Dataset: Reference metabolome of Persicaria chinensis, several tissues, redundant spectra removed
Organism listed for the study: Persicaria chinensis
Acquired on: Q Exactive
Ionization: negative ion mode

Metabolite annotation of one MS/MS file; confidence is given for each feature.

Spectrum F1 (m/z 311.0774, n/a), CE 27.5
85.0296=100 (C4H5O2-);147.0301=36 (C5H7O5-);121.0297=31 (C7H5O2-);311.0767=28 (precursor);179.0715=16 (C10H11O3-)
59.0138=15 (C2H3O2-);75.0088=12 (C2H3O3-);149.0092=10 (C4H5O6-);71.0139=10 (C3H3O2-);57.0345=10 (C3H5O-)
149.0243=9 (C8H5O3-);138.0325=7;205.0507=7 (C11H9O4-);189.0407=6 (C7H9O6-)
Call: Ion C14H15O8-, likely [M-H]- of C14H16O8; structure open. Estimated probability 0.96.

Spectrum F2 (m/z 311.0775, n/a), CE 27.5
149.0457=100 (C5H9O5-);135.0454=28 (C8H7O2-);89.0245=24 (C3H5O3-);179.0351=15 (C9H7O4-);131.0353=7 (C5H7O4-)
161.0245=6 (C9H5O3-);71.0139=5 (C3H3O2-);73.0295=5 (C3H5O2-);59.0138=5 (C2H3O2-);87.0089=2 (C3H3O3-)
134.0373=2;103.0402=2 (C4H7O3-);150.0495=2;311.0763=2 (precursor)
Call: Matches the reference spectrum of 4-[(E)-3-(3,4-dihydroxyphenyl)prop-2-enoyl]oxy-2,3-dihydroxy-2-methylbutanoic acid. Formula C14H16O8, ion [M-H]-, structure CC(O)(C(=O)O)C(O)COC(=O)C=Cc1ccc(O)c(O)c1. Could also be 2-[(E)-3-(3,4-dihydroxyphenyl)prop-2-enoyl]oxy-3,4-dihydroxy-2-methylbutanoic acid (CC(OC(=O)C=Cc1ccc(O)c(O)c1)(C(=O)O)C(O)CO). Belongs to Phenylpropanoids and polyketides / Cinnamic acids and derivatives.

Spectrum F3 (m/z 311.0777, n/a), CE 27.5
149.0457=100 (C5H9O5-);135.0454=22 (C8H7O2-);161.0247=20 (C9H5O3-);59.0139=20 (C2H3O2-);169.0144=17 (C7H5O5-)
125.0247=14 (C6H5O3-);131.0352=14 (C5H7O4-);179.0353=13 (C9H7O4-);163.0405=10 (C9H7O3-);119.0505=7 (C8H7O-)
289.0464=7;133.0299=6 (C8H5O2-);265.0354=5 (C12H9O7- (loss of C2H6O));165.0410=4 (C5H9O6-)
Call: The ion is C14H15O8-. Class: Cinnamic acids and derivatives. Estimated probability 0.99.

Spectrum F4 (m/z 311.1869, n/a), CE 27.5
267.1966=100 (C16H27O3- (loss of CO2));311.1861=35 (precursor);293.1765=30 (C17H25O4- (loss of H2O));268.2008=8;61.9883=7
293.2077=6;275.1660=6 (C17H23O3- (loss of 2 H2O));121.0302=4 (C7H5O2-);140.1168=4;249.1874=4
307.0211=4;59.0140=3;148.8913=3;167.9736=3
Call: Ion C17H27O5-, likely [M-H]- of C17H28O5; structure open. Estimated probability 0.96.
Chance of each structure for C17H28O5 [M-H]-: 0.35 11-(2-hydroxy-3,4-dimethyl-5-oxofuran-2-yl)undecanoic acid, CC1=C(C)C(O)(CCCCCCCCCCC(=O)O)OC1=O; 0.65 something else

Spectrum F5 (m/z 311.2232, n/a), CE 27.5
311.2230=100 (precursor);171.1028=27 (C9H15O3-);293.2123=22 (C18H29O3- (loss of H2O));275.2014=9 (C18H27O2- (loss of 2 H2O));263.2027=4
134.0615=2;59.0138=2;150.0564=2;294.2166=2;57.0344=1
139.1132=1 (C9H15O-);291.1982=1;141.1287=1 (C9H17O-);61.9879=1
Call: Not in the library, but it fragments like FA 18:2;O offset by +15.9949 = +O. Likely C18H32O4, observed as [M-H]-. The formula is firmer than the structure.

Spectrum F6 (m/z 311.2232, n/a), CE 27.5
311.2230=100 (precursor);171.1028=26 (C9H15O3-);293.2124=24 (C18H29O3- (loss of H2O));275.2017=7 (C18H27O2- (loss of 2 H2O));263.2021=4
69.0057=4;141.1288=2 (C9H17O-);183.1026=2 (C10H15O3-);57.0344=2;59.0137=2
69.0015=2;125.0970=2 (C8H13O-);139.1133=1 (C9H15O-);185.1187=1 (C10H17O3-)
Call: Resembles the [M-H]- spectrum of FA 18:2;O (m/z 295.2279); the precursor differs by +O. Formula C18H32O4, [M-H]-. Most simply an extra oxygen (hydroxylated or oxidized form), position undetermined. Treat the relationship as a lead only.

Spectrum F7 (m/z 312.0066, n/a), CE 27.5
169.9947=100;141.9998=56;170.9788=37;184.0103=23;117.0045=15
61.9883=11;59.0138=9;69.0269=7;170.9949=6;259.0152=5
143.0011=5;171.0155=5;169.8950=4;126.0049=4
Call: Not annotated.

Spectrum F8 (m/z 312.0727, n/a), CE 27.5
123.0453=100 (C7H7O2-);312.0728=39 (precursor);135.0453=35 (C8H7O2-);196.0616=33 (C9H10NO4-);115.0038=22 (C4H3O4-)
71.0138=14 (C3H3O2-);197.0459=12 (C9H9O5-);294.0623=10 (C13H12NO7- (loss of H2O));144.0303=8 (C5H6NO4-);100.0404=7 (C4H6NO2-)
179.0351=6 (C9H7O4-);72.9932=6 (C2HO3-);72.0091=5 (C2H2NO2-);133.0143=5 (C4H5O5-)
Call: The ion is C13H14NO8-. Class: Carboxylic acids and derivatives. Estimated probability 1.00.

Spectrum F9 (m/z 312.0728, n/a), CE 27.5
132.0304=100 (C4H6NO4-);121.0297=38 (C7H5O2-);88.0405=32 (C3H6NO2-);181.0509=22 (C9H9O4-);135.0454=18 (C8H7O2-)
115.0039=15 (C4H3O4-);312.0732=14 (precursor);294.0623=12 (C13H12NO7- (loss of H2O));149.0245=6 (C8H5O3-);71.0139=6 (C3H3O2-)
179.0352=5 (C9H7O4-);282.0620=5 (C12H12NO7- (loss of CH2O));59.0138=5 (C2H3O2-);161.0246=4 (C9H5O3-)
Call: Ion C13H14NO8-, likely [M-H]- of C13H15NO8; structure open. Class: Carboxylic acids and derivatives. Estimated probability 1.00.
Chance of each structure for C13H15NO8 [M-H]-: 0.19 O=C(O)CC(NC(=O)C(CO)c1ccc(O)c(O)c1)C(=O)O (in silico); 0.81 something else

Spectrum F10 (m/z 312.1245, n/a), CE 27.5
312.1244=100 (precursor);148.0533=81 (C9H8O2-•);178.0512=42 (C9H8NO3-);135.0454=28 (C8H7O2-);190.0511=21 (C10H8NO3-)
297.1012=15 (C17H15NO4-•);176.0355=7 (C9H6NO3-);147.0453=6 (C9H7O2-);134.0376=5;149.0563=3
255.0305=3;133.0533=3;285.0051=3;177.0429=2
Call: feruloyltyramine, C18H19NO4, [M-H]-, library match (level 2). SMILES COc1cc(C=CC(=O)NCCc2ccc(O)cc2)ccc1O. Class: Benzenoids > Phenols.

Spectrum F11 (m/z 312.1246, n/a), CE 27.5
148.0532=100 (C9H8O2-•);312.1243=100 (precursor);178.0511=48 (C9H8NO3-);135.0454=30 (C8H7O2-);190.0511=28 (C10H8NO3-)
297.1008=20 (C17H15NO4-•);147.0453=9 (C9H7O2-);176.0356=7 (C9H6NO3-);134.0376=5;133.0537=3
149.0568=3;177.0433=3;253.0870=2 (C16H13O3- (loss of C2H5NO))
Call: [M-H]- of feruloyltyramine (C18H19NO4); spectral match. COc1cc(C=CC(=O)NCCc2ccc(O)cc2)ccc1O. Class: Benzenoids > Phenols.

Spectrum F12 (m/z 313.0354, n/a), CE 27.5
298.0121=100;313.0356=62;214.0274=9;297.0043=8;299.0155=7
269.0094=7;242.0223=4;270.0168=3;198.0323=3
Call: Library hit: Wedelolactone; C16H10O7; [M-H]-; COc1cc(O)c2c(c1)oc(=O)c1c3cc(O)c(O)cc3oc21. (Phenylpropanoids and polyketides / Isoflavonoids)

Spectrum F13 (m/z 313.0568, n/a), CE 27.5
197.0456=100 (C9H9O5-);121.0297=54 (C7H5O2-);153.0559=40 (C8H9O3-);71.0139=24 (C3H3O2-);115.0039=11 (C4H3O4-)
182.0222=7;123.0092=4;89.0035=4;106.0063=4;198.0489=4
138.0324=3;122.0328=2;91.0192=2;166.9992=2
Call: Ion C13H13O9-, likely [M-H]- of C13H14O9; structure open. Class: Benzene and substituted derivatives. Estimated probability 1.00.
Chance of each structure for C13H14O9 [M-H]-: 0.22 COc1cc(C(=O)OC(CC(=O)O)C(=O)O)cc(OC)c1O (in silico); 0.78 something else

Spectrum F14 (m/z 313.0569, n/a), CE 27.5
197.0457=100 (C9H9O5-);121.0297=53 (C7H5O2-);153.0560=35 (C8H9O3-);71.0138=25 (C3H3O2-);115.0038=8 (C4H3O4-)
182.0222=7;123.0090=5;89.0037=4;169.0144=4 (C7H5O5-);313.0571=4 (precursor)
106.0062=4;125.0246=4;198.0491=4;122.0331=2
Call: Ion C13H13O9-, likely [M-H]- of C13H14O9; structure open. Class: Benzene and substituted derivatives. Estimated probability 1.00.
Chance of each structure for C13H14O9 [M-H]-: 0.22 COc1cc(C(=O)OC(CC(=O)O)C(=O)O)cc(OC)c1O (in silico); 0.78 something else

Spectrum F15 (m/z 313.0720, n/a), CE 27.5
313.0718=100 (precursor);119.0504=65 (C8H7O-);193.0143=46 (C9H5O5-);125.0246=27 (C6H5O3-);165.0195=13 (C8H5O4-)
121.0297=12 (C7H5O2-);97.0296=10;149.0246=10 (C8H5O3-);93.0347=9 (C6H5O-);187.0403=8 (C11H7O3-)
65.0033=8 (C4HO-);107.0140=7;145.0297=6 (C9H5O2-);81.0347=6
Call: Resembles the [M-H]- spectrum of Naringenin chalcone (O=C(C=Cc1ccc(O)cc1)c1c(O)cc(O)cc1O, m/z 271.0612); the precursor differs by +C2H2O. So [M-H]- of C17H14O6. The formula is firmer than the structure.

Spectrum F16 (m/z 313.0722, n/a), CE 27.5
121.0297=100 (C7H5O2-);313.0721=12 (precursor);225.0559=7 (C14H9O3- (loss of C3H4O3));181.0662=4 (C13H9O-);122.0330=4
Call: Ion C17H13O6-, likely [M-H]- of C17H14O6; structure open. Estimated probability 0.98.

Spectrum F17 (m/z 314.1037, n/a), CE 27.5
135.0454=100 (C8H7O2-);314.1035=85 (precursor);152.0719=45 (C8H10NO2-);161.0245=34 (C9H5O3-);178.0511=12 (C9H8NO3-)
299.9913=9;122.0375=8;123.0457=7 (C7H7O2-);133.0297=7 (C8H5O2-);107.0504=4
136.0487=3;180.0664=3;150.0560=3;125.0243=3
Call: The ion is C17H16NO5-. Class: Cinnamic acids and derivatives. Estimated probability 1.00.

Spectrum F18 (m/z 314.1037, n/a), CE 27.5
135.0454=100 (C8H7O2-);314.1036=90 (precursor);152.0719=51 (C8H10NO2-);161.0245=35 (C9H5O3-);178.0512=13 (C9H8NO3-)
122.0374=7;123.0456=7 (C7H7O2-);133.0297=6 (C8H5O2-);107.0502=4;136.0492=4
148.0535=3;121.0298=2;190.0511=2;180.0670=2
Call: The ion is C17H16NO5-. Class: Cinnamic acids and derivatives. Estimated probability 1.00.

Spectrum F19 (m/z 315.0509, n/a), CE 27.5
300.0272=100 (C15H8O7-•);271.0250=65;315.0506=42 (precursor);255.0301=26;243.0301=13 (C13H7O5- (loss of C3H4O2))
299.9922=12;301.0309=8;272.0292=5;227.0351=4 (C13H7O4- (loss of C3H4O3));151.0039=3
148.0168=3;254.0223=2;287.0205=2;107.0154=2
Call: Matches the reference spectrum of 3-O-methylquercetin. Formula C16H12O7, ion [M-H]-, structure COc1c(-c2ccc(O)c(O)c2)oc2cc(O)cc(O)c2c1=O. Compound class: Phenylpropanoids and polyketides > Flavonoids.

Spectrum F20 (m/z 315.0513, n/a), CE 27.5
271.0613=100 (C15H11O5- (loss of CO2));93.0347=56 (C6H5O-);121.0297=37 (C7H5O2-);133.0297=33 (C8H5O2-);227.0716=23 (C14H11O3- (loss of C2O4))
157.0661=13;135.0455=12 (C8H7O2-);136.0487=10;315.0513=10 (precursor);286.9833=8
272.0647=8;230.9935=7;152.0718=5;171.0815=5
Call: Ion C16H11O7-, likely [M-H]- of C16H12O7; structure open. Estimated probability 0.99.

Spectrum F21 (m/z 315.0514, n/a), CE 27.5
300.0275=100 (C15H8O7-•);271.0250=60;315.0510=38 (precursor);255.0300=28;243.0300=13 (C13H7O5- (loss of C3H4O2))
301.0311=7;299.9939=6;272.0294=6;227.0353=3 (C13H7O4- (loss of C3H4O3));148.0168=3
108.0218=2;256.0336=2
Call: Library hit: 3-O-methylquercetin; C16H12O7; [M-H]-; COc1c(-c2ccc(O)c(O)c2)oc2cc(O)cc(O)c2c1=O. Class: Phenylpropanoids and polyketides / Flavonoids.

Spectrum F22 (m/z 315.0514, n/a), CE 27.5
315.0512=100 (precursor);300.0278=95 (C15H8O7-•);299.9918=40;151.0038=18;107.0141=15
271.0246=13;164.0118=7;63.0240=7 (C5H3-);255.0299=7;83.0140=6 (C4H3O2-)
301.0318=6;148.0166=4;65.0033=4 (C4HO-);300.9977=4
Call: Isorhamnetin, COc1cc(-c2oc3cc(O)cc(O)c3c(=O)c2O)ccc1O or a close isomer (C16H12O7, [M-H]-). Class: Flavonoids. Estimated probability 0.97.
Chance of each structure for C16H12O7 [M-H]-: 0.30 Tamarixetin, COc1ccc(-c2oc3cc(O)cc(O)c3c(=O)c2O)cc1O; 0.30 Isorhamnetin, COc1cc(-c2oc3cc(O)cc(O)c3c(=O)c2O)ccc1O; 0.06 3-O-methylquercetin, COc1c(-c2ccc(O)c(O)c2)oc2cc(O)cc(O)c2c1=O; 0.34 something else

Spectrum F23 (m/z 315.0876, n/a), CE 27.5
315.0876=100 (precursor);167.0351=59 (C8H7O4-);125.0246=26 (C6H5O3-);209.0457=26 (C10H9O5-);95.0504=24 (C6H7O-)
137.0610=23 (C8H9O2-);123.0454=21 (C7H7O2-);81.0347=21 (C5H5O-);119.0504=13 (C8H7O-);165.0559=12 (C9H9O3-)
99.0453=11 (C5H7O2-);189.0560=8 (C11H9O3-);93.0347=8 (C6H5O-);97.0296=8 (C5H5O2-)
Call: Ion C17H15O6-, likely [M-H]- of C17H16O6; structure open. Estimated probability 1.00.

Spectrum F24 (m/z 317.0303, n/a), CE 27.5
165.0194=100 (C8H5O4-);137.0245=26 (C7H5O3-);317.0298=6 (precursor);121.0297=5 (C7H5O2-);97.0296=4
166.0228=4
Call: The ion is C15H9O8-. Estimated probability 1.00.

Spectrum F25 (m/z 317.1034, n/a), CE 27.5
287.0927=100 (C16H15O5- (loss of CH2O));108.0218=45 (C6H4O2-•);123.0090=34;123.0454=24 (C7H7O2-);124.0169=23 (C6H4O3-•)
317.1031=23 (precursor);272.0694=19 (C15H12O5-•);111.0089=10 (C5H3O3-);147.0089=10;163.0404=9 (C9H7O3-)
288.0964=8;109.0299=7 (C6H5O2-);169.0144=6 (C7H5O5-);162.0325=5
Call: Ion C17H17O6-, likely [M-H]- of C17H18O6; structure open. Estimated probability 0.99.
Chance of each structure for C17H18O6 [M-H]-: 0.46 Erone, COc1cc(C(=O)C(CO)Oc2ccccc2OC)ccc1O; 0.11 COc1cc(C(=O)C(CO)c2ccc(O)c(OC)c2)ccc1O; 0.43 something else

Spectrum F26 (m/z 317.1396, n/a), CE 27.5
317.1395=100 (precursor);168.0065=54 (C7H4O5-•);140.0117=37 (C6H4O4-•);111.0089=23 (C5H3O3-);139.0038=22
136.9883=17;127.0039=8 (C5H3O4-);124.0163=7 (C6H4O3-•);169.0147=6 (C7H5O5-);125.0248=5 (C6H5O3-)
71.0138=4 (C3H3O2-);83.0138=4 (C4H3O2-);273.1493=4 (C17H21O3- (loss of CO2));154.9987=3
Call: Ion C18H21O5-, likely [M-H]- of C18H22O5; structure open. Estimated probability 0.99.
Chance of each structure for C18H22O5 [M-H]-: 0.18 CC1(C)C2CC=C(CCOC(=O)c3cc(O)c(O)c(O)c3)C1C2; 0.13 O=C(OCC12CC3CC(CC(C3)C1)C2)c1cc(O)c(O)c(O)c1 (in silico); 0.03 C=C1C2CC(CC2COC(=O)c2cc(O)c(O)c(O)c2)C1(C)C (in silico); 0.66 something else

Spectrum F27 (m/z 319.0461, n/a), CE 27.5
193.0144=100 (C9H5O5-);125.0246=64 (C6H5O3-);175.0040=27;165.0197=16 (C8H5O4-);191.0353=15 (C10H7O4-)
57.0345=14 (C3H5O-);151.0038=13;137.0247=11 (C7H5O3-);178.9987=11;167.0351=10 (C8H7O4-)
257.0460=9 (C14H9O5- (loss of CH2O3));301.0357=9 (C15H9O7- (loss of H2O));153.0197=9 (C7H5O4-);215.0353=8 (C12H7O4-)
Call: The ion is C15H11O8-. Estimated probability 1.00.

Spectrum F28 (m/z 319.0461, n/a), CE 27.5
183.0300=100 (C8H7O5-);139.0403=66 (C7H7O3-);97.0296=30 (C5H5O2-);153.0196=29 (C7H5O4-);95.0504=20
109.0296=17 (C6H5O2-);165.0194=13 (C8H5O4-);167.0351=9 (C8H7O4-);71.0503=9;184.0334=5
275.0205=5 (C13H7O7- (loss of C2H4O));128.0355=4;71.0138=3;115.0403=3
Call: The ion is C15H11O8-. Class: Depsides and depsidones. Estimated probability 1.00.

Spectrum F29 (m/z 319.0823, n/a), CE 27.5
119.0504=100 (C8H7O-);163.0402=100 (C9H7O3-);93.0347=40 (C6H5O-);137.0246=27 (C7H5O3-);145.0297=22 (C9H5O2-)
155.0352=20 (C7H7O4-);111.0453=13 (C6H7O2-);319.0827=10 (precursor);117.0347=8 (C8H5O-);83.0502=5 (C5H7O-)
164.0437=4;120.0538=3;173.0458=3 (C7H9O5-);81.0345=2 (C5H5O-)
Call: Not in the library, but it fragments like Dattelic acid (O=C(C=Cc1ccc(O)c(O)c1)OC1CC(C(=O)O)=CC(O)C1O) offset by -15.9949 = -O. Ion C16H15O7-, neutral C16H16O7. Likely change: one oxygen fewer (a deoxy form).

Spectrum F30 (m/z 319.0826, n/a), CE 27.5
119.0504=100 (C8H7O-);163.0403=99 (C9H7O3-);93.0347=36 (C6H5O-);137.0246=29 (C7H5O3-);145.0297=23 (C9H5O2-)
155.0352=20 (C7H7O4-);319.0821=13 (precursor);111.0453=12 (C6H7O2-);117.0349=7 (C8H5O-);83.0503=6 (C5H7O-)
164.0437=4;59.0139=3;275.0181=3;71.0139=3
Call: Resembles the [M-H]- spectrum of Dattelic acid (O=C(C=Cc1ccc(O)c(O)c1)OC1CC(C(=O)O)=CC(O)C1O, m/z 335.0772); the precursor differs by -O. Formula C16H16O7, [M-H]-. Suggests one oxygen fewer (a deoxy form). The formula is firmer than the structure.

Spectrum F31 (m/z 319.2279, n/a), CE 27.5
319.2279=100 (precursor);257.2284=21 (C19H29- (loss of CH2O3));273.2229=10 (C19H29O- (loss of CH2O2));59.0139=5 (C2H3O2-);275.2370=5
271.2106=3;96.8615=3
Call: The ion is C20H31O3-. Estimated probability 1.00.

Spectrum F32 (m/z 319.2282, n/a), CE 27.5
319.2278=100 (precursor);275.2384=23 (C19H31O- (loss of CO2));273.2227=17 (C19H29O- (loss of CH2O2));71.0502=6 (C4H7O-);60.9931=3 (CHO3-)
293.2501=3;275.2111=2;189.1278=2 (C13H17O-);59.0137=2 (C2H3O2-);259.2079=2 (C18H27O- (loss of C2H4O2))
276.2413=2;148.8854=2;53.0664=2;57.0165=2
Call: The ion is C20H31O3-. Estimated probability 1.00.

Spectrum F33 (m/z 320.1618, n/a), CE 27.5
320.1620=100 (precursor);127.0516=47 (C5H7N2O2-);302.1513=41 (C16H20N3O3- (loss of H2O));213.1035=40 (C13H13N2O-);145.0620=37 (C5H9N2O3-)
231.1139=32 (C13H15N2O2- (loss of C3H7NO2));146.0612=25 (C9H8NO-);128.0355=11 (C5H6NO3-);109.0410=6 (C5H5N2O-);82.0299=4 (C4H4NO-)
257.0930=4 (C14H13N2O3- (loss of C2H9NO));214.1074=3;101.0722=3 (C4H9N2O-);172.0771=2 (C11H10NO-)
Call: Ion C16H22N3O4-, likely [M-H]- of C16H23N3O4; structure open. Class: Carboxylic acids and derivatives. Estimated probability 1.00.
Chance of each structure for C16H23N3O4 [M-H]-: 0.16 CN(C)C(Cc1ccccc1)C(=O)NC(CCC(N)=O)C(=O)O (in silico); 0.84 something else
